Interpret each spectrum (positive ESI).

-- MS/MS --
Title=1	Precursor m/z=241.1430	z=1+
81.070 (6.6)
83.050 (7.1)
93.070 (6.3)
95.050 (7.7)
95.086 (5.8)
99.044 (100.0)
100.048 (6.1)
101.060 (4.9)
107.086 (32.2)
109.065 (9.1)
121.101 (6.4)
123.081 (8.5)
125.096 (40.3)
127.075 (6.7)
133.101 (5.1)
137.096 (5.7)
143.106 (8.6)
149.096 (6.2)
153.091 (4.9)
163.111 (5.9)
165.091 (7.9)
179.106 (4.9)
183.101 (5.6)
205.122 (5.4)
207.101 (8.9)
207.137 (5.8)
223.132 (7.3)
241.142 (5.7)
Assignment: Ion C13H21O4+, likely [M+H]+ of C13H20O4; structure open. Confidence 0.84. RT 145 s.
Chance of each structure for C13H20O4 [M+H]+: 0.13 6,6-dimethylundecane-2,5,7,10-tetrone, CC(=O)CCC(=O)C(C)(C)C(=O)CCC(C)=O (in silico); 0.08 tridecane-2,5,9,12-tetrone, CC(=O)CCC(=O)CCCC(=O)CCC(C)=O; 0.03 CC12CCC3(OO1)C(C)(C)CCC(=O)C3(C)O2; 0.76 none of these
Annotated peaks: 81.070 C6H9+; 83.050 C5H7O+; 93.070 C7H9+; 95.050 C6H7O+; 95.086 C7H11+; 99.044 C5H7O2+; 101.060 C5H9O2+; 107.086 C8H11+; 109.065 C7H9O+; 121.101 C9H13+; 127.075 C7H11O2+; 133.101 C10H13+; 137.096 C9H13O+; 143.106 C8H15O2+ (loss of C5H6O2); 149.096 C10H13O+ (loss of C3H8O3); 153.091 C9H13O2+ (loss of C4H8O2); 163.111 C11H15O+ (loss of C2H6O3); 165.091 C10H13O2+ (loss of C3H8O2); 179.106 C11H15O2+ (loss of C2H6O2); 183.101 C10H15O3+ (loss of C3H6O); 205.122 C13H17O2+ (loss of 2 H2O); 207.101 C12H15O3+ (loss of CH6O); 223.132 C13H19O3+ (loss of H2O); 241.142 C13H21O4+ precursor

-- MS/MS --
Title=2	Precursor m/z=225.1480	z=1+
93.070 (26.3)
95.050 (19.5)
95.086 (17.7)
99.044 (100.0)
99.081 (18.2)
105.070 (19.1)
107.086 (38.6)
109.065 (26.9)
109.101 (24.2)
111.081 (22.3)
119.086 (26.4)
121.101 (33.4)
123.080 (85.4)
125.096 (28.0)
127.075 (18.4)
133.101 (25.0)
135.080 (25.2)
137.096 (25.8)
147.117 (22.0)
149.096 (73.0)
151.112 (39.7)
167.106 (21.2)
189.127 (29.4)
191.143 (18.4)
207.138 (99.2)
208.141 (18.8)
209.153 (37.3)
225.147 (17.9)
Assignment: Ion C13H21O3+, likely [M+H]+ of C13H20O3; structure open. Confidence 0.87. RT 140 s.
Annotated peaks: 93.070 C7H9+; 95.050 C6H7O+; 95.086 C7H11+; 99.044 C5H7O2+; 99.081 C6H11O+; 105.070 C8H9+; 107.086 C8H11+; 109.065 C7H9O+; 109.101 C8H13+; 111.081 C7H11O+; 119.086 C9H11+; 121.101 C9H13+; 127.075 C7H11O2+ (loss of C6H10O); 133.101 C10H13+ (loss of C3H8O3); 135.080 C9H11O+ (loss of C4H10O2); 137.096 C9H13O+ (loss of C4H8O2); 147.117 C11H15+ (loss of C2H6O3); 149.096 C10H13O+ (loss of C3H8O2); 151.112 C10H15O+ (loss of C3H6O2); 167.106 C10H15O2+ (loss of C3H6O); 189.127 C13H17O+ (loss of 2 H2O); 207.138 C13H19O2+ (loss of H2O); 225.147 C13H21O3+ precursor

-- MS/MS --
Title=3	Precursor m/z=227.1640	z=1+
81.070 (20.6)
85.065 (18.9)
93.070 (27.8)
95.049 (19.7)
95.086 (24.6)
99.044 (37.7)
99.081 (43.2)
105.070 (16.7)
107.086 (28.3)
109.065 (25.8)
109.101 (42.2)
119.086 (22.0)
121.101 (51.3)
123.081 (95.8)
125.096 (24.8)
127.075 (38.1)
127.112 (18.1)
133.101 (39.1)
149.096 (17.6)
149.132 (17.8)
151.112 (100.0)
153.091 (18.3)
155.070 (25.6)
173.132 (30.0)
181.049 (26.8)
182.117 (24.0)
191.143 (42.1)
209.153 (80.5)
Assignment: Level 3: related to the [M+H]+ ion of 7-methylidene-10-oxo-4-propan-2-ylundec-5-enoic acid, C=C(C=CC(CCC(=O)O)C(C)C)CCC(C)=O, with -C2H2 (-26.0157 Da). (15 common, 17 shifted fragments) Ion C13H23O3+, neutral C13H22O3. The scaffold is a hypothesis. RT 146 s.
Annotated peaks: 81.070 C6H9+; 85.065 C5H9O+; 93.070 C7H9+; 95.049 C6H7O+; 95.086 C7H11+; 99.044 C5H7O2+; 105.070 C8H9+; 107.086 C8H11+; 109.065 C7H9O+; 109.101 C8H13+; 119.086 C9H11+; 121.101 C9H13+; 127.075 C7H11O2+; 127.112 C8H15O+; 133.101 C10H13+ (loss of C3H10O3); 149.096 C10H13O+ (loss of C3H10O2); 149.132 C11H17+ (loss of C2H6O3); 151.112 C10H15O+ (loss of C3H8O2); 153.091 C9H13O2+ (loss of C4H10O); 173.132 C13H17+ (loss of 3 H2O); 191.143 C13H19O+ (loss of 2 H2O); 209.153 C13H21O2+ (loss of H2O)

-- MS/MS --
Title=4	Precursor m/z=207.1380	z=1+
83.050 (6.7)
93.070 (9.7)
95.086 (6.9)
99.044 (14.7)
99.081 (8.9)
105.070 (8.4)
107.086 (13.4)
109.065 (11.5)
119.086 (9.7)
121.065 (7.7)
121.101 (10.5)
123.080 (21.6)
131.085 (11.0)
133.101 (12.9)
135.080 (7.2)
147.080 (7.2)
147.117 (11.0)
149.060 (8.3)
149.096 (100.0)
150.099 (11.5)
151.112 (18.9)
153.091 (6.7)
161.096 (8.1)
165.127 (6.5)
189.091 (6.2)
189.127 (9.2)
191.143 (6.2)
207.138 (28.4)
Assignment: The ion is C13H19O2+. May be an in-source fragment. Confidence 1.00. RT 147 s.
Annotated peaks: 83.050 C5H7O+; 93.070 C7H9+; 95.086 C7H11+; 99.044 C5H7O2+; 99.081 C6H11O+; 105.070 C8H9+; 107.086 C8H11+; 109.065 C7H9O+ (loss of C6H10O); 119.086 C9H11+ (loss of C4H8O2); 121.065 C8H9O+ (loss of C5H10O); 121.101 C9H13+ (loss of C4H6O2); 131.085 C10H11+ (loss of C3H8O2); 133.101 C10H13+ (loss of C3H6O2); 135.080 C9H11O+ (loss of C4H8O); 147.080 C10H11O+ (loss of C3H8O); 147.117 C11H15+ (loss of C2H4O2); 149.060 C9H9O2+ (loss of C4H10); 149.096 C10H13O+ (loss of C3H6O); 151.112 C10H15O+ (loss of C3H4O); 153.091 C9H13O2+ (loss of C4H6); 161.096 C11H13O+ (loss of C2H6O); 165.127 C11H17O+ (loss of C2H2O); 189.127 C13H17O+ (loss of H2O); 207.138 C13H19O2+ precursor

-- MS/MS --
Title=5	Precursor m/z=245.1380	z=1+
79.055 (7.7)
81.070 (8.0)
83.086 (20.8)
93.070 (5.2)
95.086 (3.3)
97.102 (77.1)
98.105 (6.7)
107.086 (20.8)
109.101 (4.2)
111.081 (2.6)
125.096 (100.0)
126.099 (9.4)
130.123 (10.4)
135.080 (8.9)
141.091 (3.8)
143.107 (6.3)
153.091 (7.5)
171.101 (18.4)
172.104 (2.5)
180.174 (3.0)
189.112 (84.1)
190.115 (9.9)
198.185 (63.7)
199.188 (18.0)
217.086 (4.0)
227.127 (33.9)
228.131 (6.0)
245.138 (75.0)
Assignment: The ion is C12H21O5+. Confidence 0.99. RT 160 s.
Annotated peaks: 79.055 C6H7+; 81.070 C6H9+; 83.086 C6H11+; 93.070 C7H9+; 97.102 C7H13+; 107.086 C8H11+; 109.101 C8H13+; 135.080 C9H11O+; 143.107 C8H15O2+; 153.091 C9H13O2+ (loss of C3H8O3); 171.101 C9H15O3+ (loss of C3H6O2); 189.112 C9H17O4+ (loss of C3H4O); 227.127 C12H19O4+ (loss of H2O); 245.138 C12H21O5+ precursor

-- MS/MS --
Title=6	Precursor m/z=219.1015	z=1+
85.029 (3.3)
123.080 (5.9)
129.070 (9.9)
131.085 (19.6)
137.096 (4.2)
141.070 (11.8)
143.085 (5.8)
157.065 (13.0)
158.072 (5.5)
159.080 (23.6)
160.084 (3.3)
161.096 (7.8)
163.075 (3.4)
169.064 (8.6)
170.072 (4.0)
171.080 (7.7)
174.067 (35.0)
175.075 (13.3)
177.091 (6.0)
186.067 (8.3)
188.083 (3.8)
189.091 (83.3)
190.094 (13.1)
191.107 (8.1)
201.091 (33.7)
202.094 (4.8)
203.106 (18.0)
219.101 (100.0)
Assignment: The ion is C13H15O3+. Confidence 1.00. RT 159 s.
Annotated peaks: 129.070 C10H9+ (loss of C3H6O3); 131.085 C10H11+ (loss of C3H4O3); 137.096 C9H13O+ (loss of C4H2O2); 141.070 C11H9+ (loss of C2H6O3); 143.085 C11H11+ (loss of C2H4O3); 157.065 C11H9O+ (loss of C2H6O2); 159.080 C11H11O+ (loss of C2H4O2); 161.096 C11H13O+ (loss of C2H2O2); 163.075 C10H11O2+ (loss of C3H4O); 169.064 C12H9O+ (loss of CH6O2); 171.080 C12H11O+ (loss of CH4O2); 174.067 C11H10O2+•; 175.075 C11H11O2+ (loss of C2H4O); 177.091 C11H13O2+ (loss of C2H2O); 189.091 C12H13O2+ (loss of CH2O); 191.107 C12H15O2+ (loss of CO); 201.091 C13H13O2+ (loss of H2O); 219.101 C13H15O3+ precursor

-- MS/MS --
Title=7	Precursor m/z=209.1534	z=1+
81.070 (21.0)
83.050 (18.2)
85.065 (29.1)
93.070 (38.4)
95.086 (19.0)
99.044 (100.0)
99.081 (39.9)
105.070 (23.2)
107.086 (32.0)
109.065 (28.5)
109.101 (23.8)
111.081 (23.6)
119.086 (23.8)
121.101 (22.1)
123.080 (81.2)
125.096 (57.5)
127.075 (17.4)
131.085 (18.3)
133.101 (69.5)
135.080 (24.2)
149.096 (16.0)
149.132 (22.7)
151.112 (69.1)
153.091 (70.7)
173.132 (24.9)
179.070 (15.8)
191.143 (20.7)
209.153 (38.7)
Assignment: The ion is C13H21O2+. Confidence 1.00. RT 140 s.
Annotated peaks: 81.070 C6H9+; 83.050 C5H7O+; 85.065 C5H9O+; 93.070 C7H9+; 95.086 C7H11+; 99.044 C5H7O2+; 99.081 C6H11O+; 105.070 C8H9+; 107.086 C8H11+; 109.065 C7H9O+; 109.101 C8H13+; 111.081 C7H11O+ (loss of C6H10O); 119.086 C9H11+ (loss of C4H10O2); 121.101 C9H13+ (loss of C4H8O2); 127.075 C7H11O2+ (loss of C6H10); 131.085 C10H11+ (loss of C3H10O2); 133.101 C10H13+ (loss of C3H8O2); 135.080 C9H11O+ (loss of C4H10O); 149.096 C10H13O+ (loss of C3H8O); 149.132 C11H17+ (loss of C2H4O2); 151.112 C10H15O+ (loss of C3H6O); 153.091 C9H13O2+ (loss of C4H8); 173.132 C13H17+ (loss of 2 H2O); 191.143 C13H19O+ (loss of H2O); 209.153 C13H21O2+ precursor

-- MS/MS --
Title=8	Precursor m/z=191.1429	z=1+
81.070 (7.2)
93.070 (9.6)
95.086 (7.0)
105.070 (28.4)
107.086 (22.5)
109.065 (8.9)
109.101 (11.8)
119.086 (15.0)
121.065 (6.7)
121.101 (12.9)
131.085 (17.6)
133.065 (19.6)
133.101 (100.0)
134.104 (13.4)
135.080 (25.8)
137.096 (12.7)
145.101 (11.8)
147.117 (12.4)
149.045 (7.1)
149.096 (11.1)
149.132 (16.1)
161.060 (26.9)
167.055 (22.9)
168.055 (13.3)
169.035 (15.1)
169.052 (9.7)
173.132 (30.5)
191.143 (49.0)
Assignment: The ion is C13H19O+. Confidence 1.00. RT 153 s.
Chance of each structure for C13H18O [M+H]+: 0.11 4-(2,6,6-trimethylcyclohex-2-en-1-ylidene)but-3-en-2-one, CC(=O)C=C=C1C(C)=CCCC1(C)C; 0.04 4-(2,4,4-trimethylcyclohexa-1,5-dien-1-yl)but-3-en-2-one, CC(=O)C=CC1=C(C)CC(C)(C)C=C1; 0.85 none of these
Annotated peaks: 81.070 C6H9+; 93.070 C7H9+ (loss of C6H10O); 95.086 C7H11+ (loss of C6H8O); 105.070 C8H9+ (loss of C5H10O); 107.086 C8H11+ (loss of C5H8O); 109.065 C7H9O+ (loss of C6H10); 109.101 C8H13+ (loss of C5H6O); 119.086 C9H11+ (loss of C4H8O); 121.065 C8H9O+ (loss of C5H10); 121.101 C9H13+ (loss of C4H6O); 131.085 C10H11+ (loss of C3H8O); 133.065 C9H9O+ (loss of C4H10); 133.101 C10H13+ (loss of C3H6O); 135.080 C9H11O+ (loss of C4H8); 137.096 C9H13O+ (loss of C4H6); 145.101 C11H13+ (loss of C2H6O); 147.117 C11H15+ (loss of C2H4O); 149.096 C10H13O+ (loss of C3H6); 149.132 C11H17+ (loss of C2H2O); 173.132 C13H17+ (loss of H2O); 191.143 C13H19O+ precursor

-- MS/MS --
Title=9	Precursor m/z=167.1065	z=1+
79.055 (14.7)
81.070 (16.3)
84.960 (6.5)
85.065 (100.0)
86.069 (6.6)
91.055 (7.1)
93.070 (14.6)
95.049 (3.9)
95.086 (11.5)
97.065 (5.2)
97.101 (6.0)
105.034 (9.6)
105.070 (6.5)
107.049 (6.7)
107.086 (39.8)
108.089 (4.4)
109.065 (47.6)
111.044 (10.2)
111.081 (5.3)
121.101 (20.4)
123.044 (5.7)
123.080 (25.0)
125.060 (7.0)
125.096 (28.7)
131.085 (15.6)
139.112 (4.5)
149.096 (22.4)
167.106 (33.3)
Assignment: The ion is C10H15O2+. Confidence 1.00. RT 162 s.
Annotated peaks: 79.055 C6H7+ (loss of C4H8O2); 81.070 C6H9+ (loss of C4H6O2); 85.065 C5H9O+ (loss of C5H6O); 91.055 C7H7+ (loss of C3H8O2); 93.070 C7H9+ (loss of C3H6O2); 95.086 C7H11+ (loss of C3H4O2); 97.065 C6H9O+ (loss of C4H6O); 97.101 C7H13+ (loss of C3H2O2); 105.034 C7H5O+ (loss of C3H10O); 105.070 C8H9+ (loss of C2H6O2); 107.049 C7H7O+ (loss of C3H8O); 107.086 C8H11+ (loss of C2H4O2); 109.065 C7H9O+ (loss of C3H6O); 111.044 C6H7O2+ (loss of C4H8); 111.081 C7H11O+ (loss of C3H4O); 121.101 C9H13+ (loss of CH2O2); 123.044 C7H7O2+ (loss of C3H8); 125.060 C7H9O2+ (loss of C3H6); 131.085 C10H11+ (loss of 2 H2O); 139.112 C9H15O+ (loss of CO); 149.096 C10H13O+ (loss of H2O); 167.106 C10H15O2+ precursor

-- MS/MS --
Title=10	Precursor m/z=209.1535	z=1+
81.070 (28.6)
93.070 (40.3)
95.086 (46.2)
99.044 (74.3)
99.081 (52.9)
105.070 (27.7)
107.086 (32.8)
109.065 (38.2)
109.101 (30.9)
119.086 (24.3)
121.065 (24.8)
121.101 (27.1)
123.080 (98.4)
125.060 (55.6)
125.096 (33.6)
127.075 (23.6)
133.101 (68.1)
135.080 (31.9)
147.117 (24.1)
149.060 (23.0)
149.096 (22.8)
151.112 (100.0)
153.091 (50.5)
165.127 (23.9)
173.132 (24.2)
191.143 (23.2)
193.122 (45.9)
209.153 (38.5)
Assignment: The ion is C13H21O2+. Confidence 1.00. RT 145 s.
Annotated peaks: 81.070 C6H9+; 93.070 C7H9+; 95.086 C7H11+; 99.044 C5H7O2+; 99.081 C6H11O+; 105.070 C8H9+; 107.086 C8H11+; 109.065 C7H9O+; 109.101 C8H13+; 119.086 C9H11+ (loss of C4H10O2); 121.065 C8H9O+ (loss of C5H12O); 121.101 C9H13+ (loss of C4H8O2); 125.060 C7H9O2+ (loss of C6H12); 127.075 C7H11O2+ (loss of C6H10); 133.101 C10H13+ (loss of C3H8O2); 135.080 C9H11O+ (loss of C4H10O); 147.117 C11H15+ (loss of C2H6O2); 149.096 C10H13O+ (loss of C3H8O); 151.112 C10H15O+ (loss of C3H6O); 153.091 C9H13O2+ (loss of C4H8); 165.127 C11H17O+ (loss of C2H4O); 173.132 C13H17+ (loss of 2 H2O); 191.143 C13H19O+ (loss of H2O); 193.122 C12H17O2+ (loss of CH4); 209.153 C13H21O2+ precursor

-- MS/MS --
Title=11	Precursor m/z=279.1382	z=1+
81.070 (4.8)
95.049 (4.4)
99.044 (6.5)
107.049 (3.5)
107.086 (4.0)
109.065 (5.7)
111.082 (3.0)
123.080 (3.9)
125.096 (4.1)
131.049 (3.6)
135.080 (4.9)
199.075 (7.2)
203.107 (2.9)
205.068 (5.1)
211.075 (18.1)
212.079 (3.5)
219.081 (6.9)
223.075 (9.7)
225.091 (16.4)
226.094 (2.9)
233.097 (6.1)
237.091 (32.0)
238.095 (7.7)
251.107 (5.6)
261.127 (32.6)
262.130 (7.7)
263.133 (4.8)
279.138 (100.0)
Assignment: The ion is C19H19O2+. Confidence 1.00. RT 149 s.
Annotated peaks: 81.070 C6H9+; 95.049 C6H7O+; 99.044 C5H7O2+; 107.049 C7H7O+; 107.086 C8H11+; 109.065 C7H9O+; 131.049 C9H7O+; 135.080 C9H11O+; 199.075 C13H11O2+ (loss of C6H8); 203.107 C13H15O2+ (loss of C6H4); 211.075 C14H11O2+ (loss of C5H8); 219.081 C16H11O+ (loss of C3H8O); 223.075 C15H11O2+ (loss of C4H8); 225.091 C15H13O2+ (loss of C4H6); 233.097 C17H13O+ (loss of C2H6O); 237.091 C16H13O2+ (loss of C3H6); 251.107 C17H15O2+ (loss of C2H4); 261.127 C19H17O+ (loss of H2O); 279.138 C19H19O2+ precursor

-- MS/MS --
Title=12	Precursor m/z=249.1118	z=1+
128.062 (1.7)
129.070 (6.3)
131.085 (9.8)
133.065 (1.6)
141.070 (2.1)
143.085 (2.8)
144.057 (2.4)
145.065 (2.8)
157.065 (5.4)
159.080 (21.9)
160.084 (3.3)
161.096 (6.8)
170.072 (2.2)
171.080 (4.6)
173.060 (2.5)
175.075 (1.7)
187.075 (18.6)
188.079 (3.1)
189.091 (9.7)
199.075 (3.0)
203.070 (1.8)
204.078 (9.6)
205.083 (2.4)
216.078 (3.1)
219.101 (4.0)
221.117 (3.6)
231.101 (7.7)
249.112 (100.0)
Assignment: The ion is C14H17O4+. Confidence 1.00. RT 143 s.
Annotated peaks: 129.070 C10H9+; 131.085 C10H11+; 133.065 C9H9O+; 141.070 C11H9+; 143.085 C11H11+; 144.057 C10H8O+•; 145.065 C10H9O+; 157.065 C11H9O+ (loss of C3H8O3); 159.080 C11H11O+ (loss of C3H6O3); 161.096 C11H13O+ (loss of C3H4O3); 170.072 C12H10O+•; 171.080 C12H11O+ (loss of C2H6O3); 173.060 C11H9O2+ (loss of C3H8O2); 175.075 C11H11O2+ (loss of C3H6O2); 187.075 C12H11O2+ (loss of C2H6O2); 189.091 C12H13O2+ (loss of C2H4O2); 199.075 C13H11O2+ (loss of CH6O2); 203.070 C12H11O3+ (loss of C2H6O); 204.078 C12H12O3+•; 216.078 C13H12O3+•; 219.101 C13H15O3+ (loss of CH2O); 221.117 C13H17O3+ (loss of CO); 231.101 C14H15O3+ (loss of H2O); 249.112 C14H17O4+ precursor

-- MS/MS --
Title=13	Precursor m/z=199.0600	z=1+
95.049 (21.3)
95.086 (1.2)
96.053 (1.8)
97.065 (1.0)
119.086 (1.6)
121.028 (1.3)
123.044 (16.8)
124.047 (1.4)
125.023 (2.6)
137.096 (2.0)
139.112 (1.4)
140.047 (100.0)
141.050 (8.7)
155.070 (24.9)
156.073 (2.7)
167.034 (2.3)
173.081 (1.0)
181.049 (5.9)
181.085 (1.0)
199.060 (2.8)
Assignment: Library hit: Syringic acid; C9H10O5; [M+H]+; COc1cc(C(=O)O)cc(OC)c1O. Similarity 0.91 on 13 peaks. RT 156 s.
Annotated peaks: 95.049 C6H7O+; 97.065 C6H9O+; 121.028 C7H5O2+ (loss of C2H6O3); 123.044 C7H7O2+ (loss of C2H4O3); 125.023 C6H5O3+ (loss of C3H6O2); 140.047 C7H8O3+•; 155.070 C8H11O3+ (loss of CO2); 167.034 C8H7O4+ (loss of CH4O); 181.049 C9H9O4+ (loss of H2O); 199.060 C9H11O5+ precursor

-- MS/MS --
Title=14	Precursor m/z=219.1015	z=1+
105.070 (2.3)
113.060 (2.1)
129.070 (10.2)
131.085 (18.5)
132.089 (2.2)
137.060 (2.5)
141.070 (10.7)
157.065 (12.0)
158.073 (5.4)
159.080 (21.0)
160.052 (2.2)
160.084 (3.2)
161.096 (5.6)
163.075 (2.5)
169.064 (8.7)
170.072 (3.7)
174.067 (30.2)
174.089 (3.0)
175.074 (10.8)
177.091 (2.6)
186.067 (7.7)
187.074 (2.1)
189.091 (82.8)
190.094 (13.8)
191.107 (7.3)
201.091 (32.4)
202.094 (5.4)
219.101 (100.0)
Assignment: The ion is C13H15O3+. Confidence 1.00. RT 148 s.
Annotated peaks: 129.070 C10H9+ (loss of C3H6O3); 131.085 C10H11+ (loss of C3H4O3); 141.070 C11H9+ (loss of C2H6O3); 157.065 C11H9O+ (loss of C2H6O2); 159.080 C11H11O+ (loss of C2H4O2); 161.096 C11H13O+ (loss of C2H2O2); 169.064 C12H9O+ (loss of CH6O2); 174.067 C11H10O2+•; 175.074 C11H11O2+ (loss of C2H4O); 189.091 C12H13O2+ (loss of CH2O); 191.107 C12H15O2+ (loss of CO); 201.091 C13H13O2+ (loss of H2O); 219.101 C13H15O3+ precursor

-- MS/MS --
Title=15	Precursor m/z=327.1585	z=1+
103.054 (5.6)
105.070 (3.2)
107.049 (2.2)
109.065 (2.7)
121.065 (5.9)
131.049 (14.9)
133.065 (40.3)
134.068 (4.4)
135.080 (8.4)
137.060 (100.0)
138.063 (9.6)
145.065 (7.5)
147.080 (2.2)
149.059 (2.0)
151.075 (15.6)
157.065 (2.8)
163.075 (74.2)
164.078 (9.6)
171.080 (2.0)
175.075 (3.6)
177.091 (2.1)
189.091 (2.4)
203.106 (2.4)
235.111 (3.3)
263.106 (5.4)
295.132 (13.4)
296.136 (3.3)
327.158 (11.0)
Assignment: The ion is C20H23O4+. Confidence 1.00. RT 158 s.
Annotated peaks: 103.054 C8H7+; 121.065 C8H9O+; 131.049 C9H7O+; 133.065 C9H9O+; 135.080 C9H11O+; 137.060 C8H9O2+; 145.065 C10H9O+; 151.075 C9H11O2+; 163.075 C10H11O2+; 263.106 C18H15O2+ (loss of C2H8O2); 295.132 C19H19O3+ (loss of CH4O); 327.158 C20H23O4+ precursor

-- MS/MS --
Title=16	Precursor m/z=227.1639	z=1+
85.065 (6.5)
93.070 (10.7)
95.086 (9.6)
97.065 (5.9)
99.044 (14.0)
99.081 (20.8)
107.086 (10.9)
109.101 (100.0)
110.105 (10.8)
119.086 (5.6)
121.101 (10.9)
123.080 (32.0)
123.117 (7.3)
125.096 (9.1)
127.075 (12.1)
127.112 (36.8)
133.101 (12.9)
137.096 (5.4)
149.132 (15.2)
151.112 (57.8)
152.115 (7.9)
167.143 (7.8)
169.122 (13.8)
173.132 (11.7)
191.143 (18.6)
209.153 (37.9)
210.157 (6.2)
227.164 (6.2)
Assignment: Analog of 7-methylidene-10-oxo-4-propan-2-ylundec-5-enoic acid (C=C(C=CC(CCC(=O)O)C(C)C)CCC(C)=O); mass difference -26.0157, -C2H2. 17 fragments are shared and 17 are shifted. Formula C13H22O3, [M+H]+. Treat the relationship as a lead only. RT 151 s.
Annotated peaks: 85.065 C5H9O+; 93.070 C7H9+; 95.086 C7H11+; 97.065 C6H9O+; 99.044 C5H7O2+; 107.086 C8H11+; 109.101 C8H13+; 119.086 C9H11+; 121.101 C9H13+; 123.117 C9H15+; 127.075 C7H11O2+; 127.112 C8H15O+; 133.101 C10H13+ (loss of C3H10O3); 137.096 C9H13O+ (loss of C4H10O2); 149.132 C11H17+ (loss of C2H6O3); 151.112 C10H15O+ (loss of C3H8O2); 167.143 C11H19O+ (loss of C2H4O2); 169.122 C10H17O2+ (loss of C3H6O); 173.132 C13H17+ (loss of 3 H2O); 191.143 C13H19O+ (loss of 2 H2O); 209.153 C13H21O2+ (loss of H2O); 227.164 C13H23O3+ precursor

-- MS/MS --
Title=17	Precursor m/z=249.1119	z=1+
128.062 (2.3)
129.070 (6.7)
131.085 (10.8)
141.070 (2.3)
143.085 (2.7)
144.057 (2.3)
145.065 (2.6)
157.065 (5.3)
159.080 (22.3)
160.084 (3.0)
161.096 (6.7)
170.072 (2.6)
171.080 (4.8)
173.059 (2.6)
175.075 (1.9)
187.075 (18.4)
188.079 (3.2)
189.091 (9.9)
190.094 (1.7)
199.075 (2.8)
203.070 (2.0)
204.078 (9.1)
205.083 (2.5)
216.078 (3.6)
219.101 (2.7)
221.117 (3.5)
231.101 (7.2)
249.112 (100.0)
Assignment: The ion is C14H17O4+. Confidence 1.00. RT 149 s.
Annotated peaks: 128.062 C10H8+•; 129.070 C10H9+; 131.085 C10H11+; 141.070 C11H9+; 143.085 C11H11+; 144.057 C10H8O+•; 145.065 C10H9O+; 157.065 C11H9O+ (loss of C3H8O3); 159.080 C11H11O+ (loss of C3H6O3); 161.096 C11H13O+ (loss of C3H4O3); 170.072 C12H10O+•; 171.080 C12H11O+ (loss of C2H6O3); 173.059 C11H9O2+ (loss of C3H8O2); 175.075 C11H11O2+ (loss of C3H6O2); 187.075 C12H11O2+ (loss of C2H6O2); 189.091 C12H13O2+ (loss of C2H4O2); 199.075 C13H11O2+ (loss of CH6O2); 203.070 C12H11O3+ (loss of C2H6O); 204.078 C12H12O3+•; 216.078 C13H12O3+•; 219.101 C13H15O3+ (loss of CH2O); 221.117 C13H17O3+ (loss of CO); 231.101 C14H15O3+ (loss of H2O); 249.112 C14H17O4+ precursor

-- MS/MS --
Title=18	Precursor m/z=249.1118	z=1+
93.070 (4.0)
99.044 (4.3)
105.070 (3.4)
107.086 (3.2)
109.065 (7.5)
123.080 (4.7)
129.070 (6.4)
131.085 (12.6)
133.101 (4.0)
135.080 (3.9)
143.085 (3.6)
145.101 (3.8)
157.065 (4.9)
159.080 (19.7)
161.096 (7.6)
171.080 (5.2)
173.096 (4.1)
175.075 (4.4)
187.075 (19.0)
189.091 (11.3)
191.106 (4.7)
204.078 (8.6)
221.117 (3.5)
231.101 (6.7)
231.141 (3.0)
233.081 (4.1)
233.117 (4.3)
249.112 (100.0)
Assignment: The ion is C14H17O4+. Confidence 1.00. RT 154 s.
Annotated peaks: 93.070 C7H9+; 99.044 C5H7O2+; 105.070 C8H9+; 107.086 C8H11+; 109.065 C7H9O+; 129.070 C10H9+; 131.085 C10H11+; 133.101 C10H13+; 135.080 C9H11O+; 143.085 C11H11+; 145.101 C11H13+; 157.065 C11H9O+ (loss of C3H8O3); 159.080 C11H11O+ (loss of C3H6O3); 161.096 C11H13O+ (loss of C3H4O3); 171.080 C12H11O+ (loss of C2H6O3); 173.096 C12H13O+ (loss of C2H4O3); 175.075 C11H11O2+ (loss of C3H6O2); 187.075 C12H11O2+ (loss of C2H6O2); 189.091 C12H13O2+ (loss of C2H4O2); 191.106 C12H15O2+ (loss of C2H2O2); 204.078 C12H12O3+•; 221.117 C13H17O3+ (loss of CO); 231.101 C14H15O3+ (loss of H2O); 233.081 C13H13O4+ (loss of CH4); 249.112 C14H17O4+ precursor

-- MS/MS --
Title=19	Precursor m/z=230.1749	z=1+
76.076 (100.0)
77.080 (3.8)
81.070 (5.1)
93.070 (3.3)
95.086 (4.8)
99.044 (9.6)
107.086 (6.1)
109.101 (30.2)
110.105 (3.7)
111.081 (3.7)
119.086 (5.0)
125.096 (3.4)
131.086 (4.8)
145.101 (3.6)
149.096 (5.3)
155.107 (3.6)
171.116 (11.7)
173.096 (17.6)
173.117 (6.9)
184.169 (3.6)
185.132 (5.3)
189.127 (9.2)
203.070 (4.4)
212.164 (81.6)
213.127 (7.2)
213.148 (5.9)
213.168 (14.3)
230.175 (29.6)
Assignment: Ion C12H24NO3+, likely [M+H]+ of C12H23NO3; structure open. Confidence 0.85. RT 150 s.
Annotated peaks: 76.076 C3H10NO+; 81.070 C6H9+; 95.086 C7H11+; 99.044 C5H7O2+; 107.086 C8H11+; 109.101 C8H13+; 119.086 C9H11+; 131.086 C10H11+ (loss of C2H13NO3); 149.096 C10H13O+ (loss of C2H11NO2); 173.117 C9H17O3+ (loss of C3H7N); 212.164 C12H22NO2+ (loss of H2O); 213.148 C12H21O3+ (loss of NH3); 230.175 C12H24NO3+ precursor

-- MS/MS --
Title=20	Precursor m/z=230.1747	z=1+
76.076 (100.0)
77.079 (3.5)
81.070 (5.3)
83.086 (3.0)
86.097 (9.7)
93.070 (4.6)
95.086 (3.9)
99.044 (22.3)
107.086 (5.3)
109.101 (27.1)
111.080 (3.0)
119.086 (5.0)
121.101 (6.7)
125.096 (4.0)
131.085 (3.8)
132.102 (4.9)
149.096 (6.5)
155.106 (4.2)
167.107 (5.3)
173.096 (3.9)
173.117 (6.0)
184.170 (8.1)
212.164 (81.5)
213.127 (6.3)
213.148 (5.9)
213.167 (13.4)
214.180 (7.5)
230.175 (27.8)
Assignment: Ion C12H24NO3+, likely [M+H]+ of C12H23NO3; structure open. Confidence 0.85. RT 144 s.
Annotated peaks: 76.076 C3H10NO+; 81.070 C6H9+; 86.097 C5H12N+; 93.070 C7H9+; 99.044 C5H7O2+; 107.086 C8H11+; 109.101 C8H13+; 119.086 C9H11+; 121.101 C9H13+; 132.102 C6H14NO2+ (loss of C6H10O); 149.096 C10H13O+ (loss of C2H11NO2); 155.106 C9H15O2+ (loss of C3H9NO); 167.107 C10H15O2+ (loss of C2H9NO); 173.117 C9H17O3+ (loss of C3H7N); 184.170 C11H22NO+ (loss of CH2O2); 212.164 C12H22NO2+ (loss of H2O); 213.148 C12H21O3+ (loss of NH3); 230.175 C12H24NO3+ precursor

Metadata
Listed for the study as a whole: Homo sapiens, environmental samples
Instrument: Orbitrap (Q-Exactive)
Study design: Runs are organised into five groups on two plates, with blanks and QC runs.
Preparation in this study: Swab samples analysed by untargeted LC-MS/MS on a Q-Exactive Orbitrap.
Material: swab
